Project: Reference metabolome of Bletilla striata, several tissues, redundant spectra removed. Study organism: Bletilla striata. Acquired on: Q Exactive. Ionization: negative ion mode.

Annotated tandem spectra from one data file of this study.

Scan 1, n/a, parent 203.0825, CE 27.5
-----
• 59.0137 3
• 70.0015 2
• 72.0091 22 [C2H2NO2- (C9H9N lost)]
• 74.0247 31 [C2H4NO2- glycinate]
• 116.0506 100 [C8H6N- from *c1c[nH]c2ccccc12]
• 130.0663 3 [C9H8N- from *Cc1c[nH]c2ccccc12]
• 142.0661 26 [C10H8N- (CH3NO2 lost)]
• 159.0925 16 [C10H11N2- (CO2 lost)]
• 186.0560 4 [C11H8NO2- (NH3 lost)]
• 203.0826 52 [C11H11N2O2- precursor]
-----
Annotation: Neutral formula C11H12N2O2 ([M-H]-); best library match Tryptophan, SMILES c1(CC(N)C(=O)O)c[nH]c2ccccc12. Regioisomers cannot be ruled out by MS2. Belongs to Indoles and derivatives.

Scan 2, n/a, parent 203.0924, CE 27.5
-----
• 59.0138 2
• 113.0972 36 [C7H13O- (C2H2O4 lost)]
• 141.0921 39 [C8H13O2- (CH2O3 lost)]
• 143.0713 100 [C7H11O3- (C2H4O2 lost)]
• 144.0744 3
• 159.1026 6 [C8H15O3- (CO2 lost)]
• 185.0818 7 [C9H13O4- (H2O lost)]
• 203.0923 49 [C9H15O5- precursor]
-----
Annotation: Composition C9H15O5-; not identified further. Confidence 1.00.

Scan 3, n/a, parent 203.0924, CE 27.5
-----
• 59.0136 3
• 113.0972 35 [C7H13O- (C2H2O4 lost)]
• 141.0921 38 [C8H13O2- (CH2O3 lost)]
• 143.0713 100 [C7H11O3- (C2H4O2 lost)]
• 144.0748 3
• 159.1025 6 [C8H15O3- (CO2 lost)]
• 185.0817 7 [C9H13O4- (H2O lost)]
• 203.0923 50 [C9H15O5- precursor]
-----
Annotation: Composition C9H15O5-; not identified further. Confidence 1.00.

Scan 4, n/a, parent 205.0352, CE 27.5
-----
• 55.0187 9 [C3H3O- (C4H6O6 lost)]
• 59.0138 82 [C2H3O2- (C5H6O5 lost)]
• 68.9980 14 [C3HO2- (C4H8O5 lost)]
• 71.0138 98 [C3H3O2- (C4H6O5 lost)]
• 72.9930 53 [C2HO3- (C5H8O4 lost)]
• 73.0294 14 [C3H5O2- (C4H4O5 lost)]
• 75.0086 47 [C2H3O3- (C5H6O4 lost)]
• 83.0138 16 [C4H3O2- (C3H6O5 lost)]
• 87.0087 44 [C3H3O3- (C4H6O4 lost)]
• 89.0244 19 [C3H5O3- (C4H4O4 lost)]
• 99.0088 55 [C4H3O3- (C3H6O4 lost)]
• 103.0036 9 [C3H3O4- (C4H6O3 lost)]
• 111.0087 24 [C5H3O3- (C2H6O4 lost)]
• 112.9881 78 [C4HO4- (C3H8O3 lost)]
• 115.0036 100 [C4H3O4- (C3H6O3 lost)]
• 117.0193 13 [C4H5O4- (C3H4O3 lost)]
• 124.9877 17
• 127.0036 11 [C5H3O4- (C2H6O3 lost)]
• 129.0192 20 [C5H5O4- (C2H4O3 lost)]
• 142.9986 25 [C5H3O5- (C2H6O2 lost)]
• 145.0142 22 [C5H5O5- (C2H4O2 lost)]
• 154.9981 11
-----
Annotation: Composition C7H9O7-; not identified further. Confidence 1.00.

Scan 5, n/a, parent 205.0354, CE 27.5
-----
• 59.0138 59 [C2H3O2- (C5H6O5 lost)]
• 71.0139 60 [C3H3O2- (C4H6O5 lost)]
• 71.0502 11 [C4H7O- (C3H2O6 lost)]
• 72.9931 53 [C2HO3- (C5H8O4 lost)]
• 73.0295 21 [C3H5O2- (C4H4O5 lost)]
• 75.0088 28 [C2H3O3- (C5H6O4 lost)]
• 83.0138 19 [C4H3O2- (C3H6O5 lost)]
• 87.0088 56 [C3H3O3- (C4H6O4 lost)]
• 99.0088 36 [C4H3O3- (C3H6O4 lost)]
• 99.0453 11 [C5H7O2- (C2H2O5 lost)]
• 101.0244 21 [C4H5O3- (C3H4O4 lost)]
• 111.0088 100 [C5H3O3- (C2H6O4 lost)]
• 112.9881 27 [C4HO4- (C3H8O3 lost)]
• 115.0038 69 [C4H3O4- (C3H6O3 lost)]
• 117.0197 14 [C4H5O4- (C3H4O3 lost)]
• 124.9880 11
• 125.0246 54 [C6H5O3- (CH4O4 lost)]
• 129.0195 13 [C5H5O4- (C2H4O3 lost)]
• 142.9987 18 [C5H3O5- (C2H6O2 lost)]
• 145.0145 17 [C5H5O5- (C2H4O2 lost)]
• 154.9987 22
• 205.0351 20 [C7H9O7- precursor]
-----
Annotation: Composition C7H9O7-; not identified further. Confidence 1.00.

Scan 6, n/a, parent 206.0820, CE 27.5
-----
• 58.0297 34 [C2H4NO- (C9H8O2 lost)]
• 70.0297 12 [C3H4NO- (C8H8O2 lost)]
• 72.0091 6 [C2H2NO2- (C9H10O lost)]
• 91.0552 15 [C7H7- from *Cc1ccccc1]
• 103.0554 2
• 147.0452 40 [C9H7O2- from *C(Cc1ccccc1)C(=O)O]
• 164.0715 100 [C9H10NO2- (C2H2O lost)]
• 165.0745 3
• 206.0821 31 [C11H12NO3- precursor]
-----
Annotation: Level 2: N-acetylphenylalanine | C11H13NO3 | [M-H]- | c1cccc(CC(NC(C)=O)C(=O)O)c1. (Carboxylic acids and derivatives)

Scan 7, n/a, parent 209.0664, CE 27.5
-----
• 55.0188 5 [C3H3O- (C4H10O6 lost)]
• 57.0344 33 [C3H5O- (C4H8O6 lost)]
• 58.0058 3
• 59.0137 36 [C2H3O2- (C5H10O5 lost)]
• 71.0138 19 [C3H3O2- (C4H10O5 lost)]
• 72.9931 2
• 73.0293 4 [C3H5O2- (C4H8O5 lost)]
• 83.0139 9 [C4H3O2- (C3H10O5 lost)]
• 84.0216 7
• 85.0295 82 [C4H5O2- (C3H8O5 lost)]
• 87.0087 49 [C3H3O3- (C4H10O4 lost)]
• 87.0447 2
• 89.0244 10 [C3H5O3- (C4H8O4 lost)]
• 97.0296 2
• 99.0088 10 [C4H3O3- (C3H10O4 lost)]
• 101.0245 6 [C4H5O3- (C3H8O4 lost)]
• 111.0087 8 [C5H3O3- (C2H10O4 lost)]
• 115.0402 4 [C5H7O3- (C2H6O4 lost)]
• 129.0194 60 [C5H5O4- (C2H8O3 lost)]
• 141.0195 4 [C6H5O4- (CH8O3 lost)]
• 159.0299 13 [C6H7O5- (CH6O2 lost)]
• 209.0665 100 [C7H13O7- precursor]
-----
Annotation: Ion C7H13O7-, likely [M-H]- of C7H14O7; structure open. Confidence 0.99.
Structure candidates for C7H14O7 [M-H]-, most likely first: 0.12 2,4,5,6-tetrahydroxy-3-methoxyhexanoic acid, COC(C(O)C(=O)O)C(O)C(O)CO (in silico); 0.03 COC(CO)C(O)C(O)C(O)C(=O)O (in silico); 0.85 something else

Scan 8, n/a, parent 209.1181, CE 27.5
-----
• 55.0188 4 [C3H3O- (C9H14O2 lost)]
• 57.0344 3 [C3H5O- (C9H12O2 lost)]
• 61.9882 1
• 71.0504 1
• 81.0345 5 [C5H5O- (C7H12O2 lost)]
• 83.0138 32 [C4H3O2- (C8H14O lost)]
• 83.0502 5 [C5H7O- (C7H10O2 lost)]
• 84.0218 2
• 95.0502 2 [C6H7O- (C6H10O2 lost)]
• 97.0658 5 [C6H9O- (C6H8O2 lost)]
• 121.0295 11 [C7H5O2- (C5H12O lost)]
• 123.0816 2 [C8H11O- (C4H6O2 lost)]
• 124.0406 1
• 125.0971 26 [C8H13O- (C4H4O2 lost)]
• 135.0814 2 [C9H11O- (C3H6O2 lost)]
• 147.1178 1
• 163.1127 11 [C11H15O- (CH2O2 lost)]
• 165.1284 4 [C11H17O- (CO2 lost)]
• 167.1078 1
• 181.1229 2
• 191.1077 9 [C12H15O2- (H2O lost)]
• 209.1181 100 [C12H17O3- precursor]
-----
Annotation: Composition C12H17O3-; not identified further. Confidence 1.00.

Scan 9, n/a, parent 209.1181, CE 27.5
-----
• 57.0345 6 [C3H5O- (C9H12O2 lost)]
• 61.9882 7
• 69.0345 3 [C4H5O- (C8H12O2 lost)]
• 71.0138 15 [C3H3O2- (C9H14O lost)]
• 81.0346 3 [C5H5O- (C7H12O2 lost)]
• 83.0137 7 [C4H3O2- (C8H14O lost)]
• 83.0502 5 [C5H7O- (C7H10O2 lost)]
• 97.0658 5 [C6H9O- (C6H8O2 lost)]
• 111.0813 4 [C7H11O- (C5H6O2 lost)]
• 121.0295 43 [C7H5O2- (C5H12O lost)]
• 124.0404 3
• 125.0971 13 [C8H13O- (C4H4O2 lost)]
• 145.1023 3 [C11H13- (CH2O2 + H2O lost)]
• 147.1179 3 [C11H15- (CH2O3 lost)]
• 151.1127 25 [C10H15O- (C2H2O2 lost)]
• 163.1130 10 [C11H15O- (CH2O2 lost)]
• 165.1284 21 [C11H17O- (CO2 lost)]
• 173.0972 3 [C12H13O- (2 H2O lost)]
• 179.1078 5 [C11H15O2- (CH2O lost)]
• 181.1233 32 [C11H17O2- (CO lost)]
• 191.1077 15 [C12H15O2- (H2O lost)]
• 209.1181 100 [C12H17O3- precursor]
-----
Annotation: Composition C12H17O3-; not identified further. Confidence 1.00.

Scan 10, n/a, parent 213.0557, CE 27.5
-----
• 131.0503 3
• 141.0707 3
• 159.0451 4
• 167.0502 8 [C12H7O- (CH2O2 lost)]
• 169.0658 100 [C12H9O- (CO2 lost)]
• 170.0693 5
• 187.0400 55 [C11H7O3- (C2H2 lost)]
• 188.0435 2
• 213.0556 24 [C13H9O3- precursor]
-----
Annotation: Composition C13H9O3-; not identified further. Confidence 0.99.

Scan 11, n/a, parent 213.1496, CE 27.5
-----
• 51.9996 1
• 59.0138 1 [C2H3O2- (C10H18O lost)]
• 61.9882 1
• 97.0296 1 [C5H5O2- (C7H16O lost)]
• 118.9243 1
• 120.8988 1
• 141.0348 1
• 151.0024 1
• 167.1440 2 [C11H19O- (CH2O2 lost)]
• 169.1230 1
• 176.9828 1
• 183.1391 8 [C11H19O2- (CH2O lost)]
• 185.0609 1
• 194.9932 1
• 195.1389 18 [C12H19O2- (H2O lost)]
• 196.1423 1
• 197.9917 1
• 211.1337 1
• 213.1497 100 [C12H21O3- precursor]
-----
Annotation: Composition C12H21O3-; not identified further. Confidence 1.00.

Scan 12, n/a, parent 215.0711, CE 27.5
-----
• 122.8942 1
• 144.0092 1
• 153.1286 1
• 172.0527 3 [C11H8O2-•]
• 186.8980 1
• 197.1180 2
• 200.0479 32 [C12H8O3-•]
• 201.0511 1
• 215.0711 100 [C13H11O3- precursor]
-----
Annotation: Ion C13H11O3-, likely [M-H]- of C13H12O3; structure open. Confidence 0.98.

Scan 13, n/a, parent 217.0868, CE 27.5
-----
• 159.0451 32 [C10H7O2- (C3H6O lost)]
• 160.0507 2
• 163.0396 3
• 171.0813 2
• 173.0608 7 [C11H9O2- (C2H4O lost)]
• 187.0401 19 [C11H7O3- (C2H6 lost)]
• 187.0762 9 [C12H11O2- (CH2O lost)]
• 188.0478 100 [C11H8O3-•]
• 189.0516 4
• 189.0921 5 [C12H13O2- (CO lost)]
• 197.0606 4
• 199.0764 22 [C13H11O2- (H2O lost)]
• 202.0638 2
• 217.0869 89 [C13H13O3- precursor]
-----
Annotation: Ion C13H13O3-, likely [M-H]- of C13H14O3; structure open. Confidence 0.97.

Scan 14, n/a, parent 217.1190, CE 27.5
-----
• 59.0137 100 [C2H3O2- (C7H14N2O2 lost)]
• 73.0407 14 [C2H5N2O- (C7H12O3 lost)]
• 88.0405 7 [C3H6NO2- (C6H11NO2 lost)]
• 90.9709 2
• 117.0345 3
• 130.0873 88 [C6H12NO2- (C3H5NO2 lost)]
• 131.0904 2
• 132.9818 3
• 143.1189 23 [C7H15N2O- (C2H2O3 lost)]
• 145.0299 6
• 146.0819 5 [C6H12NO3- (C3H5NO lost)]
• 161.0240 6
• 173.0246 2
• 174.9922 27
• 187.1086 96 [C8H15N2O3- (CH2O lost)]
• 188.1124 2
• 189.0198 5
• 217.1191 41 [C9H17N2O4- precursor]
-----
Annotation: Ion C9H17N2O4-, likely [M-H]- of C9H18N2O4; structure open. Likely class: Carboxylic acids and derivatives. Confidence 0.99.
Structure candidates for C9H18N2O4 [M-H]-, most likely first: 0.06 Serylleucine, CC(C)CC(NC(=O)C(N)CO)C(=O)O; 0.05 Ser-Ile, CCC(C)C(NC(=O)C(N)CO)C(=O)O; 0.89 something else

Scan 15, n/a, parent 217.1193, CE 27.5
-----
• 59.0138 100 [C2H3O2- (C7H14N2O2 lost)]
• 74.0248 9 [C2H4NO2- (C7H13NO2 lost)]
• 90.9716 2
• 126.0927 2
• 132.9821 3
• 141.1034 2
• 143.1190 9 [C7H15N2O- (C2H2O3 lost)]
• 155.1190 10 [C8H15N2O- (CH2O3 lost)]
• 169.0985 4
• 174.9925 27
• 187.1088 32 [C8H15N2O3- (CH2O lost)]
• 217.1191 13 [C9H17N2O4- precursor]
-----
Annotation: Composition C9H17N2O4-; not identified further. Confidence 0.99.

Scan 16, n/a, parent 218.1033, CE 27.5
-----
• 59.0138 4 [C2H3O2- acetate or sugar cross-ring ion]
• 71.0138 12 [C3H3O2- (C6H13NO3 lost)]
• 71.0502 18 [C4H7O- from *C(C)(C)CO]
• 88.0404 100 [C3H6NO2- (C6H10O3 lost)]
• 99.0452 6 [C5H7O2- (C4H9NO3 lost)]
• 146.0823 49 [C6H12NO3- from *NC(=O)C(O)C(C)(C)CO]
• 177.0557 6
• 218.1032 22 [C9H16NO5- precursor]
-----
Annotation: [M-H]- of pantothenic acid (C9H17NO5); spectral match. CC(C)(CO)C(O)C(=O)NCCC(=O)O No standard was run, so an isomer is possible. (Organic oxygen compounds > Organooxygen compounds)

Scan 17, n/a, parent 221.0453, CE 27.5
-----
• 58.0059 12
• 59.0137 28 [C2H3O2- (C9H6O3 lost)]
• 69.9895 8
• 87.0087 25 [C3H3O3- (C8H6O2 lost)]
• 93.0346 51 [C6H5O- (C5H4O4 lost)]
• 99.0087 12 [C4H3O3- (C7H6O2 lost)]
• 107.0501 11 [C7H7O- (C4H2O4 lost)]
• 113.9958 36 [C4H2O4-•]
• 115.0038 19 [C4H3O4- (C7H6O lost)]
• 119.0501 55 [C8H7O- (C3H2O4 lost)]
• 121.0658 5 [C8H9O- (C3O4 lost)]
• 123.0452 24 [C7H7O2- (C4H2O3 lost)]
• 133.0295 100 [C8H5O2- (C3H4O3 lost)]
• 135.0451 18 [C8H7O2- (C3H2O3 lost)]
• 147.0452 33 [C9H7O2- (C2H2O3 lost)]
• 149.0605 10 [C9H9O2- (C2O3 lost)]
• 163.0399 9 [C9H7O3- (C2H2O2 lost)]
• 165.0556 74 [C9H9O3- (C2O2 lost)]
• 175.0404 12 [C10H7O3- (CH2O2 lost)]
• 193.0504 31 [C10H9O4- (CO lost)]
• 203.0347 23 [C11H7O4- (H2O lost)]
• 221.0455 48 [C11H9O5- precursor]
-----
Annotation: Composition C11H9O5-; not identified further. Confidence 1.00.

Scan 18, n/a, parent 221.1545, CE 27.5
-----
• 59.0138 1 [C2H3O2- (C12H18 lost)]
• 127.0763 1 [C7H11O2- (C7H10 lost)]
• 164.0840 2 [C10H12O2-•]
• 205.1231 2 [C13H17O2- (CH4 lost)]
• 206.1266 1
• 207.1386 1
• 221.1544 100 [C14H21O2- precursor]
-----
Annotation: Composition C14H21O2-; not identified further. Likely class: Benzene and substituted derivatives. Confidence 1.00.

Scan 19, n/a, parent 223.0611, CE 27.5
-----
• 59.0139 3
• 93.0346 8 [C6H5O- (C5H6O4 lost)]
• 121.0295 34 [C7H5O2- (C4H6O3 lost)]
• 135.0452 6 [C8H7O2- (C3H4O3 lost)]
• 147.0452 5 [C9H7O2- (C2H4O3 lost)]
• 149.0243 100 [C8H5O3- (C3H6O2 lost)]
• 150.0275 3
• 152.0113 9
• 163.0400 10 [C9H7O3- (C2H4O2 lost)]
• 164.0479 53 [C9H8O3-•]
• 165.0192 6 [C8H5O4- (C3H6O lost)]
• 165.0511 2
• 167.0344 2
• 169.0505 4 [C8H9O4- (C3H2O lost)]
• 179.0715 8 [C10H11O3- (CO2 lost)]
• 193.0141 37 [C9H5O5- (C2H6 lost)]
• 195.1386 3
• 208.0376 55 [C10H8O5-•]
• 209.0411 2
• 223.0609 39 [C11H11O5- precursor]
-----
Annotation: Composition C11H11O5-; not identified further. Likely class: Cinnamic acids and derivatives. Confidence 1.00.

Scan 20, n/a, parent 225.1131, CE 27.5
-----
• 59.0135 2
• 93.0343 2
• 97.0294 11 [C5H5O2- (C7H12O2 lost)]
• 99.0086 3
• 109.0661 5 [C7H9O- (C5H8O3 lost)]
• 110.0372 6
• 135.0815 2
• 136.0529 3
• 142.0271 6
• 163.1128 13 [C11H15O- (CH2O3 lost)]
• 169.0655 2
• 181.1233 32 [C11H17O2- (CO2 lost)]
• 198.0680 2
• 207.1025 81 [C12H15O3- (H2O lost)]
• 208.1065 4
• 225.1131 100 [C12H17O4- precursor]
-----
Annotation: Ion C12H17O4-, likely [M-H]- of C12H18O4; structure open. Confidence 0.99.
Structure candidates for C12H18O4 [M-H]-, most likely first: 0.17 7-(2-hydroxy-5-oxocyclopenten-1-yl)heptanoic acid, O=C(O)CCCCCCC1=C(O)CCC1=O; 0.07 6-(2-formyl-5-oxocyclopentyl)hexanoic acid, O=CC1CCC(=O)C1CCCCCC(=O)O; 0.03 7-(4-hydroxy-5-oxocyclopenten-1-yl)heptanoic acid, O=C(O)CCCCCCC1=CCC(O)C1=O; 0.73 something else
